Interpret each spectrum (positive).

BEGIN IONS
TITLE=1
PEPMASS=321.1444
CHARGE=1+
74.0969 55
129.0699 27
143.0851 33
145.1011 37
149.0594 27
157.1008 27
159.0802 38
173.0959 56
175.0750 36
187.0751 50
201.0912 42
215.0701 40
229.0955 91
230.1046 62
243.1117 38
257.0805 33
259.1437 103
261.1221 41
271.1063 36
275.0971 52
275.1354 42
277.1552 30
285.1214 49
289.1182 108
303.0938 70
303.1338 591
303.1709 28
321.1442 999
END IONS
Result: The ion is C16H21N2O5+. Confidence 0.99. Retention time: 134 s.
Peaks:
321.1442: C16H21N2O5+ precursor
303.1338: C16H19N2O4+ (H2O lost)
289.1182: C15H17N2O4+ (CH4O lost)
277.1552: C15H21N2O3+ (CO2 lost)
259.1437: C15H19N2O2+ (CH2O3 lost)
257.0805: C15H13O4+ (CH8N2O lost)
230.1046: C13H14N2O2+•
229.0955: C10H15NO5+•
215.0701: C13H11O3+
201.0912: C13H13O2+
187.0751: C12H11O2+
175.0750: C11H11O2+
173.0959: C12H13O+
159.0802: C11H11O+
157.1008: C12H13+
149.0594: C9H9O2+
145.1011: C11H13+
143.0851: C11H11+
129.0699: C10H9+
74.0969: C4H12N+

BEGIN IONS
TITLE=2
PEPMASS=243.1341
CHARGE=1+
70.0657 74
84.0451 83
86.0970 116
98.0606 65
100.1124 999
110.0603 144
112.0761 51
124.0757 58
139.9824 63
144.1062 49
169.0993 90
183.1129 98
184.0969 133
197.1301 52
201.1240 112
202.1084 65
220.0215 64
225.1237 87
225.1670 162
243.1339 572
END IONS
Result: C11H19N2O4+; most likely C11H18N2O4 as [M+H]+. No structure assigned. Likely class: Carboxylic acids and derivatives. Confidence 0.71. Retention time: 73 s.
Peaks:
243.1339: C11H19N2O4+ precursor
225.1237: C11H17N2O3+ (H2O lost)
202.1084: C9H16NO4+ (C2H3N lost)
201.1240: C9H17N2O3+ (C2H2O lost)
184.0969: C9H14NO3+ (C2H5NO lost)
183.1129: C9H15N2O2+ (C2H4O2 lost)
124.0757: C7H10NO+
112.0761: C6H10NO+
110.0603: C6H8NO+
100.1124: C6H14N+
98.0606: C5H8NO+
86.0970: C5H12N+
84.0451: C4H6NO+
70.0657: C4H8N+

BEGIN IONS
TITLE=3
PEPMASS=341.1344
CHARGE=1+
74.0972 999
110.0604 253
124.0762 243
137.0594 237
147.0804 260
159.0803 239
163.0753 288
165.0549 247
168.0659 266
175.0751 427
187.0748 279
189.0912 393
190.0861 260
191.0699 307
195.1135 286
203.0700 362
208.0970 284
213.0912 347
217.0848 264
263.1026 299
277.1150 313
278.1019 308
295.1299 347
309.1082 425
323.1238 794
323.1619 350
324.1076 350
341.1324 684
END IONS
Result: The ion is C15H21N2O7+. Confidence 0.91. Retention time: 110 s.
Peaks:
341.1324: C15H21N2O7+ precursor
324.1076: C15H18NO7+ (NH3 lost)
323.1238: C15H19N2O6+ (H2O lost)
309.1082: C14H17N2O6+ (CH4O lost)
295.1299: C14H19N2O5+ (CH2O2 lost)
263.1026: C13H15N2O4+ (C2H6O3 lost)
213.0912: C14H13O2+
208.0970: C11H14NO3+
203.0700: C12H11O3+
195.1135: C10H15N2O2+
191.0699: C11H11O3+
190.0861: C11H12NO2+
189.0912: C12H13O2+
175.0751: C11H11O2+
168.0659: C8H10NO3+
165.0549: C9H9O3+
163.0753: C10H11O2+
159.0803: C11H11O+
147.0804: C10H11O+
137.0594: C8H9O2+
124.0762: C7H10NO+
110.0604: C6H8NO+
74.0972: C4H12N+

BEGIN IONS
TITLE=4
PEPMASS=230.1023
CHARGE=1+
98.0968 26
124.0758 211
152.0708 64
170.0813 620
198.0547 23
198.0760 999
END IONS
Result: C10H16NO5+; most likely C10H15NO5 as [M+H]+. No structure assigned. Confidence 0.95. Retention time: 169 s.
Peaks:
198.0760: C9H12NO4+ (CH4O lost)
170.0813: C8H12NO3+ (C2H4O2 lost)
152.0708: C8H10NO2+ (C2H6O3 lost)
124.0758: C7H10NO+

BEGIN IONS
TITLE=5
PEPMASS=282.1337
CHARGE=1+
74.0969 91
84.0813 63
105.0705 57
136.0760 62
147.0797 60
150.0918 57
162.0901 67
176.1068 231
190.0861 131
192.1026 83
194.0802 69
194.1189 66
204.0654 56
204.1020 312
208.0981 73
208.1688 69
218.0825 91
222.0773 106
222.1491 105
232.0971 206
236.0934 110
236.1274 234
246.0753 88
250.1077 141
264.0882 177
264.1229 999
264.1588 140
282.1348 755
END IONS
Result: C14H20NO5+; most likely C14H19NO5 as [M+H]+. No structure assigned. Confidence 0.91. Retention time: 120 s.
Peaks:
282.1348: C14H20NO5+ precursor
264.1229: C14H18NO4+ (H2O lost)
250.1077: C13H16NO4+ (CH4O lost)
232.0971: C13H14NO3+ (CH6O2 lost)
222.0773: C11H12NO4+ (C3H8O lost)
218.0825: C12H12NO3+ (C2H8O2 lost)
208.0981: C11H14NO3+ (C3H6O2 lost)
204.1020: C12H14NO2+ (C2H6O3 lost)
204.0654: C11H10NO3+ (C3H10O2 lost)
194.1189: C11H16NO2+ (C3H4O3 lost)
192.1026: C11H14NO2+ (C3H6O3 lost)
190.0861: C11H12NO2+ (C3H8O3 lost)
176.1068: C11H14NO+
150.0918: C9H12NO+
136.0760: C8H10NO+
105.0705: C8H9+
84.0813: C5H10N+
74.0969: C4H12N+

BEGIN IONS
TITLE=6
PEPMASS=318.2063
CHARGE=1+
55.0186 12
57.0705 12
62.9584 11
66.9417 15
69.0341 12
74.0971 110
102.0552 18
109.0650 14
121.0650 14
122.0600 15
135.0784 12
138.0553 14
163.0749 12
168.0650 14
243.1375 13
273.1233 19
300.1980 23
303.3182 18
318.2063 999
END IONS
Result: The ion is C19H28NO3+. Confidence 0.96. Retention time: 127 s.
Peaks:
318.2063: C19H28NO3+ precursor
168.0650: C8H10NO3+
163.0749: C10H11O2+
138.0553: C7H8NO2+
122.0600: C7H8NO+
121.0650: C8H9O+
109.0650: C7H9O+
102.0552: C4H8NO2+
74.0971: C4H12N+
69.0341: C4H5O+
57.0705: C4H9+
55.0186: C3H3O+

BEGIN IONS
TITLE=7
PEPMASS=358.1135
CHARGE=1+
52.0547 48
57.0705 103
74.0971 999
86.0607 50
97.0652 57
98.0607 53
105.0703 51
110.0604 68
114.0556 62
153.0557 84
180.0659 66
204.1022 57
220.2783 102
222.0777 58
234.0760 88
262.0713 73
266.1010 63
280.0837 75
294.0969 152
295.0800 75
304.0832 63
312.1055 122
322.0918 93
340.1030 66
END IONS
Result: The ion is C15H20NO9+. Confidence 0.90. Retention time: 114 s.
Peaks:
340.1030: C15H18NO8+ (H2O lost)
304.0832: C15H14NO6+ (3 H2O lost)
262.0713: C13H12NO5+ (C2H8O4 lost)
234.0760: C12H12NO4+
204.1022: C12H14NO2+
180.0659: C9H10NO3+
153.0557: C8H9O3+
114.0556: C5H8NO2+
110.0604: C6H8NO+
105.0703: C8H9+
98.0607: C5H8NO+
97.0652: C6H9O+
86.0607: C4H8NO+
74.0971: C4H12N+
57.0705: C4H9+

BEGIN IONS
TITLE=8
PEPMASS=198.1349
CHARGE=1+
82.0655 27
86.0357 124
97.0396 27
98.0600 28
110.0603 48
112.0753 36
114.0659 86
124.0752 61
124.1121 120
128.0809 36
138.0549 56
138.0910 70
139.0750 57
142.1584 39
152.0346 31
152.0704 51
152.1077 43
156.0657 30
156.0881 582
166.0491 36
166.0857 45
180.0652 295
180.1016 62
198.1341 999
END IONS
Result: C8H16N5O+; most likely C8H15N5O as [M+H]+. No structure assigned. Likely class: Triazines. Confidence 0.99. Retention time: 135 s.
Peaks:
198.1341: C8H16N5O+ precursor
180.1016: C8H12N4O+•
156.0881: C5H10N5O+ (C3H6 lost)
114.0659: C4H8N3O+ (C4H8N2 lost)
112.0753: C6H10NO+ (C2H6N4 lost)
110.0603: C6H8NO+ (C2H8N4 lost)
98.0600: C5H8NO+
97.0396: C4H5N2O+
82.0655: C5H8N+
Chance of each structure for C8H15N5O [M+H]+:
Atrazine-2-hydroxy, CCNc1nc(O)nc(NC(C)C)n1, p=0.38
none of these, p=0.62

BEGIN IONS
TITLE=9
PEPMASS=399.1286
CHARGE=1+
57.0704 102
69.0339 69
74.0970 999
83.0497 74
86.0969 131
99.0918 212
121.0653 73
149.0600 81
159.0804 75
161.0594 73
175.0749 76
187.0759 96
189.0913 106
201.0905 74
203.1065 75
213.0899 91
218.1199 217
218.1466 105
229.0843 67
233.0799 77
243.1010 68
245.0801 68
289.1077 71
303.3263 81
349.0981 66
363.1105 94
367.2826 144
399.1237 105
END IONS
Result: Formula only (level 4): C20H19FN4O2S, [M+H]+. Retention time: 150 s.
Peaks:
245.0801: C15H14FS+
233.0799: C14H14FS+
203.1065: C13H15O2+
189.0913: C12H13O2+
187.0759: C12H11O2+
175.0749: C11H11O2+
161.0594: C10H9O2+
159.0804: C11H11O+
149.0600: C9H9O2+
99.0918: C5H11N2+
86.0969: C5H12N+
83.0497: C5H7O+
74.0970: C4H12N+
69.0339: C4H5O+
57.0704: C4H9+

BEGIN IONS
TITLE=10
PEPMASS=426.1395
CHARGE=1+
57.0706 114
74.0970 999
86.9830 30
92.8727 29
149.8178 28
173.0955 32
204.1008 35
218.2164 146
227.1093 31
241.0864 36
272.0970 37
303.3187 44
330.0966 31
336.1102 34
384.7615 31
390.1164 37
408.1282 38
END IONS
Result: The ion is C19H24NO10+. Another ion of the same compound would help confirm this. Confidence 0.92. Retention time: 144 s.
Peaks:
74.0970: C4H12N+
57.0706: C4H9+

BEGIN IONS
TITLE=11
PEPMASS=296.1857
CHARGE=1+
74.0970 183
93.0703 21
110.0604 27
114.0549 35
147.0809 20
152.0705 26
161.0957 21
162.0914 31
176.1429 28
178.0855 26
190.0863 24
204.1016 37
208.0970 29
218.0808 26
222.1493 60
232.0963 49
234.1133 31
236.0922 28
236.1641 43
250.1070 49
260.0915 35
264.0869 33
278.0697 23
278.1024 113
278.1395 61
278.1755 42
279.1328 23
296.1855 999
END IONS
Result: The ion is C16H26NO4+. Confidence 0.91. Retention time: 123 s.
Peaks:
296.1855: C16H26NO4+ precursor
278.1755: C16H24NO3+ (H2O lost)
236.1641: C14H22NO2+ (C2H4O2 lost)
234.1133: C13H16NO3+ (C3H10O lost)
222.1493: C13H20NO2+ (C3H6O2 lost)
208.0970: C11H14NO3+ (C5H12O lost)
176.1429: C12H18N+
162.0914: C10H12NO+
161.0957: C11H13O+
152.0705: C8H10NO2+
147.0809: C10H11O+
114.0549: C5H8NO2+
110.0604: C6H8NO+
93.0703: C7H9+
74.0970: C4H12N+

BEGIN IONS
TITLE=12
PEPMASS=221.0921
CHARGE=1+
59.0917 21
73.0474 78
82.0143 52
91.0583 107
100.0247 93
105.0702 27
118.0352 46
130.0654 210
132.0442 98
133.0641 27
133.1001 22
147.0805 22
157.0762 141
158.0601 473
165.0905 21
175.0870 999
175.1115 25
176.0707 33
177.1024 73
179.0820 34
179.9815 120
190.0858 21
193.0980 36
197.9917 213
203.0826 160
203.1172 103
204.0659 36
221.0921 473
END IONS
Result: C11H13N2O3+; most likely C11H12N2O3 as [M+H]+. No structure assigned. Confidence 0.84. Retention time: 77 s.
Peaks:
221.0921: C11H13N2O3+ precursor
203.0826: C11H11N2O2+ (H2O lost)
177.1024: C10H13N2O+ (CO2 lost)
175.0870: C10H11N2O+ (CH2O2 lost)
158.0601: C10H8NO+ (CH5NO2 lost)
157.0762: C10H9N2+ (CH2O2 + H2O lost)
132.0442: C8H6NO+ (C3H7NO2 lost)
130.0654: C9H8N+ (C2H5NO3 lost)
Chance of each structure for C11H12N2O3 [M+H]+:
Oxindolylalanine, NC(CC1C(=O)Nc2ccccc21)C(=O)O, p=0.44
O=C(O)C1CC2c3ccccc3NOC2N1, p=0.07
O=C(O)C1CC2c3ccccc3NC2N1O, p=0.06
none of these, p=0.43

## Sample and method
Source given for the study: environmental samples
Acquired on: Q Exactive
Sample metadata: method: LC-MS/MS positive mode, Q Exactive
Project: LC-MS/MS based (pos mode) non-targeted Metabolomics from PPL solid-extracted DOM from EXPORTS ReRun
